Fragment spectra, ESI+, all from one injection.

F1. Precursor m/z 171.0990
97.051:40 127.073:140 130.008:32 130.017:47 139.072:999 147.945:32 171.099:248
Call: Likely formula C5H10N6O ([M+H]+, ion C5H11N6O+). Class: Triazines. Confidence 0.98. Retention 41 s.
Structure candidates for C5H10N6O [M+H]+, most likely first: 46% 2-N-(methoxymethyl)-1,3,5-triazine-2,4,6-triamine, COCNc1nc(N)nc(N)n1 | 54% none of these

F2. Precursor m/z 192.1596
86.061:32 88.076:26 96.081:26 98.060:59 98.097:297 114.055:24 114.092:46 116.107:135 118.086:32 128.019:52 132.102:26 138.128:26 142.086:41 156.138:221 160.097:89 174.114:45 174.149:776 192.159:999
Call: Likely formula C9H21NO3 ([M+H]+, ion C9H22NO3+). Confidence 0.96. Retention 48 s.
Fragment ions: m/z 86.061 C4H8NO+ | m/z 98.060 C5H8NO+ (loss of C4H14O2) | m/z 98.097 C6H12N+ (loss of C3H10O3) | m/z 114.092 C6H12NO+ (loss of C3H10O2) | m/z 116.107 C6H14NO+ (loss of C3H8O2) | m/z 118.086 C5H12NO2+ (loss of C4H10O) | m/z 156.138 C9H18NO+ (loss of 2 H2O) | m/z 174.149 C9H20NO2+ (loss of H2O) | m/z 192.159 C9H22NO3+ precursor
Structure candidates for C9H21NO3 [M+H]+, most likely first: 13% Triisopropanolamine, CC(O)CN(CC(C)O)CC(C)O | 87% none of these

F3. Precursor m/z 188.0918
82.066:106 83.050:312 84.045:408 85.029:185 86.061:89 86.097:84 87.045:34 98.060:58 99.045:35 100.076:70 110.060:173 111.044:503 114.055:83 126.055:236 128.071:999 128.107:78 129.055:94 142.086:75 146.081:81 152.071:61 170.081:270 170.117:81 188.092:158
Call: Composition C8H14NO4+; not identified further. May be an in-source fragment. Confidence 1.00. Retention 48 s.
Fragment ions: m/z 82.066 C5H8N+ | m/z 83.050 C5H7O+ | m/z 84.045 C4H6NO+ | m/z 85.029 C4H5O2+ | m/z 86.061 C4H8NO+ | m/z 86.097 C5H12N+ | m/z 98.060 C5H8NO+ (loss of C3H6O3) | m/z 100.076 C5H10NO+ (loss of C3H4O3) | m/z 110.060 C6H8NO+ (loss of C2H6O3) | m/z 111.044 C6H7O2+ (loss of C2H7NO2) | m/z 114.055 C5H8NO2+ (loss of C3H6O2) | m/z 126.055 C6H8NO2+ (loss of C2H6O2) | m/z 128.071 C6H10NO2+ (loss of C2H4O2) | m/z 129.055 C6H9O3+ (loss of C2H5NO) | m/z 142.086 C7H12NO2+ (loss of CH2O2) | m/z 146.081 C6H12NO3+ (loss of C2H2O) | m/z 152.071 C8H10NO2+ (loss of 2 H2O) | m/z 170.081 C8H12NO3+ (loss of H2O) | m/z 188.092 C8H14NO4+ precursor

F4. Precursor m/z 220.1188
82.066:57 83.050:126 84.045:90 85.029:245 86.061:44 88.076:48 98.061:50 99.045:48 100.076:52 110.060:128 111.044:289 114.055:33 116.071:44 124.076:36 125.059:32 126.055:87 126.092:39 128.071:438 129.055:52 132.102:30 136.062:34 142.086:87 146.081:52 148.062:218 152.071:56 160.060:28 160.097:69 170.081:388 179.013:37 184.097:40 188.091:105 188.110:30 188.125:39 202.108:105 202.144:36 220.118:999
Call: Likely formula C9H17NO5 ([M+H]+, ion C9H18NO5+). Confidence 0.96. Retention 50 s.
Fragment ions: m/z 82.066 C5H8N+ | m/z 83.050 C5H7O+ | m/z 84.045 C4H6NO+ | m/z 85.029 C4H5O2+ | m/z 86.061 C4H8NO+ | m/z 88.076 C4H10NO+ | m/z 98.061 C5H8NO+ | m/z 99.045 C5H7O2+ | m/z 100.076 C5H10NO+ | m/z 110.060 C6H8NO+ | m/z 111.044 C6H7O2+ | m/z 114.055 C5H8NO2+ | m/z 116.071 C5H10NO2+ | m/z 124.076 C7H10NO+ (loss of C2H8O4) | m/z 125.059 C7H9O2+ (loss of C2H9NO3) | m/z 126.055 C6H8NO2+ (loss of C3H10O3) | m/z 126.092 C7H12NO+ (loss of C2H6O4) | m/z 128.071 C6H10NO2+ (loss of C3H8O3) | m/z 129.055 C6H9O3+ (loss of C3H9NO2) | m/z 132.102 C6H14NO2+ (loss of C3H4O3) | m/z 142.086 C7H12NO2+ (loss of C2H6O3) | m/z 146.081 C6H12NO3+ (loss of C3H6O2) | m/z 152.071 C8H10NO2+ (loss of CH8O3) | m/z 160.060 C6H10NO4+ (loss of C3H8O) | m/z 160.097 C7H14NO3+ (loss of C2H4O2) | m/z 170.081 C8H12NO3+ (loss of CH6O2) | m/z 184.097 C9H14NO3+ (loss of 2 H2O) | m/z 188.091 C8H14NO4+ (loss of CH4O) | m/z 202.108 C9H16NO4+ (loss of H2O) | m/z 220.118 C9H18NO5+ precursor

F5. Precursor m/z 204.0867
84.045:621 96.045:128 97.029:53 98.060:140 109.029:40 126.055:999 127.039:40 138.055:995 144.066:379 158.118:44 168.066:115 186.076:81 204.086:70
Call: Composition C8H14NO5+; not identified further. May be an in-source fragment. Confidence 1.00. Retention 55 s.
Fragment ions: m/z 84.045 C4H6NO+ | m/z 96.045 C5H6NO+ | m/z 97.029 C5H5O2+ | m/z 98.060 C5H8NO+ | m/z 109.029 C6H5O2+ (loss of C2H9NO3) | m/z 126.055 C6H8NO2+ (loss of C2H6O3) | m/z 127.039 C6H7O3+ (loss of C2H7NO2) | m/z 138.055 C7H8NO2+ (loss of CH6O3) | m/z 144.066 C6H10NO3+ (loss of C2H4O2) | m/z 168.066 C8H10NO3+ (loss of 2 H2O) | m/z 186.076 C8H12NO4+ (loss of H2O) | m/z 204.086 C8H14NO5+ precursor

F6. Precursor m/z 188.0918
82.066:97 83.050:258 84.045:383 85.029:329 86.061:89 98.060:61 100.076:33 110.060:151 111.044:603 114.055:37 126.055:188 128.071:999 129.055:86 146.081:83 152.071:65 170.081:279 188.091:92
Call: Composition C8H14NO4+; not identified further. May be an in-source fragment. Confidence 1.00. Retention 55 s.
Fragment ions: m/z 82.066 C5H8N+ | m/z 83.050 C5H7O+ | m/z 84.045 C4H6NO+ | m/z 85.029 C4H5O2+ | m/z 86.061 C4H8NO+ | m/z 98.060 C5H8NO+ (loss of C3H6O3) | m/z 110.060 C6H8NO+ (loss of C2H6O3) | m/z 111.044 C6H7O2+ (loss of C2H7NO2) | m/z 126.055 C6H8NO2+ (loss of C2H6O2) | m/z 128.071 C6H10NO2+ (loss of C2H4O2) | m/z 129.055 C6H9O3+ (loss of C2H5NO) | m/z 146.081 C6H12NO3+ (loss of C2H2O) | m/z 152.071 C8H10NO2+ (loss of 2 H2O) | m/z 170.081 C8H12NO3+ (loss of H2O) | m/z 188.091 C8H14NO4+ precursor

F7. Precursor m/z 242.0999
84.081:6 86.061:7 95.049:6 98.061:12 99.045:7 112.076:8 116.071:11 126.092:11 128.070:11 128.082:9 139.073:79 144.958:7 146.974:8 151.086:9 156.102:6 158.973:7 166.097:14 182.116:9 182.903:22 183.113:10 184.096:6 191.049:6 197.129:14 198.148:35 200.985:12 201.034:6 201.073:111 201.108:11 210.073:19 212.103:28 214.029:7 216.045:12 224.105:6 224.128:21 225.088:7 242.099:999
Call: Likely formula C9H17NO5 ([M+Na]+, ion C9H17NNaO5+). Another ion of the same compound would help confirm this. Confidence 0.93. Retention 55 s.
Fragment ions: m/z 84.081 C5H10N+ | m/z 86.061 C4H8NO+ | m/z 95.049 C6H7O+ | m/z 98.061 C5H8NO+ | m/z 99.045 C5H7O2+ | m/z 112.076 C6H10NO+ | m/z 116.071 C5H10NO2+ | m/z 126.092 C7H12NO+ | m/z 128.070 C6H10NO2+ | m/z 139.073 C6H12NaO2+ | m/z 156.102 C8H14NO2+ (loss of CH3NaO3) | m/z 184.096 C9H14NO3+ (loss of H3NaO2) | m/z 201.073 C7H14NaO5+ (loss of C2H3N) | m/z 210.073 C8H13NNaO4+ (loss of CH4O) | m/z 242.099 C9H17NNaO5+ precursor

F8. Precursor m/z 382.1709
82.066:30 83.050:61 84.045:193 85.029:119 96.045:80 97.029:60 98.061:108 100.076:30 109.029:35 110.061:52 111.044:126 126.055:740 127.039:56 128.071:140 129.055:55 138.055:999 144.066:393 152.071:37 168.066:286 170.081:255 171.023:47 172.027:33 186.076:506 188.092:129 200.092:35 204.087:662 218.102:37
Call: Likely formula C15H27NO10 ([M+H]+, ion C15H28NO10+). Confidence 0.98. Retention 56 s.
Fragment ions: m/z 83.050 C5H7O+ | m/z 84.045 C4H6NO+ | m/z 85.029 C4H5O2+ | m/z 96.045 C5H6NO+ | m/z 97.029 C5H5O2+ | m/z 98.061 C5H8NO+ | m/z 110.061 C6H8NO+ | m/z 111.044 C6H7O2+ | m/z 126.055 C6H8NO2+ | m/z 127.039 C6H7O3+ | m/z 128.071 C6H10NO2+ | m/z 129.055 C6H9O3+ | m/z 138.055 C7H8NO2+ | m/z 144.066 C6H10NO3+ | m/z 168.066 C8H10NO3+ | m/z 170.081 C8H12NO3+ | m/z 186.076 C8H12NO4+ | m/z 188.092 C8H14NO4+ | m/z 204.087 C8H14NO5+

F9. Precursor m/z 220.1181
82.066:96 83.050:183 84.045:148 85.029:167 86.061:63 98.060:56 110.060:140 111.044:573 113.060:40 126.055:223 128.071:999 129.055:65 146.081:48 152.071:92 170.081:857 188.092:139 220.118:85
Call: Likely formula C9H17NO5 ([M+H]+, ion C9H18NO5+). Confidence 0.99. Retention 56 s.
Fragment ions: m/z 82.066 C5H8N+ | m/z 83.050 C5H7O+ | m/z 84.045 C4H6NO+ | m/z 85.029 C4H5O2+ | m/z 86.061 C4H8NO+ | m/z 98.060 C5H8NO+ | m/z 110.060 C6H8NO+ | m/z 111.044 C6H7O2+ | m/z 113.060 C6H9O2+ | m/z 126.055 C6H8NO2+ (loss of C3H10O3) | m/z 128.071 C6H10NO2+ (loss of C3H8O3) | m/z 129.055 C6H9O3+ (loss of C3H9NO2) | m/z 146.081 C6H12NO3+ (loss of C3H6O2) | m/z 152.071 C8H10NO2+ (loss of CH8O3) | m/z 170.081 C8H12NO3+ (loss of CH6O2) | m/z 188.092 C8H14NO4+ (loss of CH4O) | m/z 220.118 C9H18NO5+ precursor

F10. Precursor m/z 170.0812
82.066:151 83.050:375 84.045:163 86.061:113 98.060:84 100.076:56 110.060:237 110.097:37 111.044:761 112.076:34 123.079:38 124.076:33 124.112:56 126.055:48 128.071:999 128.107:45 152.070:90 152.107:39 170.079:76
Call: Composition C8H12NO3+; not identified further. May be an in-source fragment. Confidence 1.00. Retention 56 s.
Fragment ions: m/z 82.066 C5H8N+ (loss of C3H4O3) | m/z 83.050 C5H7O+ (loss of C3H5NO2) | m/z 84.045 C4H6NO+ (loss of C4H6O2) | m/z 86.061 C4H8NO+ (loss of C4H4O2) | m/z 98.060 C5H8NO+ (loss of C3H4O2) | m/z 100.076 C5H10NO+ (loss of C3H2O2) | m/z 110.060 C6H8NO+ (loss of C2H4O2) | m/z 111.044 C6H7O2+ (loss of C2H5NO) | m/z 126.055 C6H8NO2+ (loss of C2H4O) | m/z 128.071 C6H10NO2+ (loss of C2H2O) | m/z 152.070 C8H10NO2+ (loss of H2O) | m/z 170.079 C8H12NO3+ precursor

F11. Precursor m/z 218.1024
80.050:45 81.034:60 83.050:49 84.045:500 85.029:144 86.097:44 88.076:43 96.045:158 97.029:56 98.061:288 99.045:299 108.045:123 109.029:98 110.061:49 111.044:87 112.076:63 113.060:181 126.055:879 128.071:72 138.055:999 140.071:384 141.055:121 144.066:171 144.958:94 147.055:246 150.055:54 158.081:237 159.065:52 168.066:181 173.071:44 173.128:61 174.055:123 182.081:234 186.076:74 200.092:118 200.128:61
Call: Composition C9H16NO5+; not identified further. Confidence 1.00. Retention 59 s.
Fragment ions: m/z 80.050 C5H6N+ | m/z 81.034 C5H5O+ | m/z 83.050 C5H7O+ | m/z 84.045 C4H6NO+ | m/z 85.029 C4H5O2+ | m/z 86.097 C5H12N+ | m/z 88.076 C4H10NO+ | m/z 96.045 C5H6NO+ | m/z 97.029 C5H5O2+ | m/z 98.061 C5H8NO+ | m/z 99.045 C5H7O2+ | m/z 108.045 C6H6NO+ | m/z 109.029 C6H5O2+ | m/z 110.061 C6H8NO+ | m/z 111.044 C6H7O2+ | m/z 112.076 C6H10NO+ | m/z 113.060 C6H9O2+ | m/z 126.055 C6H8NO2+ (loss of C3H8O3) | m/z 128.071 C6H10NO2+ (loss of C3H6O3) | m/z 138.055 C7H8NO2+ (loss of C2H8O3) | m/z 140.071 C7H10NO2+ (loss of C2H6O3) | m/z 141.055 C7H9O3+ (loss of C2H7NO2) | m/z 144.066 C6H10NO3+ (loss of C3H6O2) | m/z 150.055 C8H8NO2+ (loss of CH8O3) | m/z 158.081 C7H12NO3+ (loss of C2H4O2) | m/z 159.065 C7H11O4+ (loss of C2H5NO) | m/z 168.066 C8H10NO3+ (loss of CH6O2) | m/z 182.081 C9H12NO3+ (loss of 2 H2O) | m/z 186.076 C8H12NO4+ (loss of CH4O) | m/z 200.092 C9H14NO4+ (loss of H2O)

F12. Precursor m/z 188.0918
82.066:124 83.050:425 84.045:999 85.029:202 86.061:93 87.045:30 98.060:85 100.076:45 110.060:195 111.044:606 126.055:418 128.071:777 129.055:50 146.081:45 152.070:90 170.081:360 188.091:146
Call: Composition C8H14NO4+; not identified further. May be an in-source fragment. Confidence 1.00. Retention 61 s.
Fragment ions: m/z 82.066 C5H8N+ | m/z 83.050 C5H7O+ | m/z 84.045 C4H6NO+ | m/z 85.029 C4H5O2+ | m/z 86.061 C4H8NO+ | m/z 98.060 C5H8NO+ (loss of C3H6O3) | m/z 100.076 C5H10NO+ (loss of C3H4O3) | m/z 110.060 C6H8NO+ (loss of C2H6O3) | m/z 111.044 C6H7O2+ (loss of C2H7NO2) | m/z 126.055 C6H8NO2+ (loss of C2H6O2) | m/z 128.071 C6H10NO2+ (loss of C2H4O2) | m/z 129.055 C6H9O3+ (loss of C2H5NO) | m/z 146.081 C6H12NO3+ (loss of C2H2O) | m/z 152.070 C8H10NO2+ (loss of 2 H2O) | m/z 170.081 C8H12NO3+ (loss of H2O) | m/z 188.091 C8H14NO4+ precursor

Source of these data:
Source given for the study: environmental samples
Acquired on: Q Exactive
Preparation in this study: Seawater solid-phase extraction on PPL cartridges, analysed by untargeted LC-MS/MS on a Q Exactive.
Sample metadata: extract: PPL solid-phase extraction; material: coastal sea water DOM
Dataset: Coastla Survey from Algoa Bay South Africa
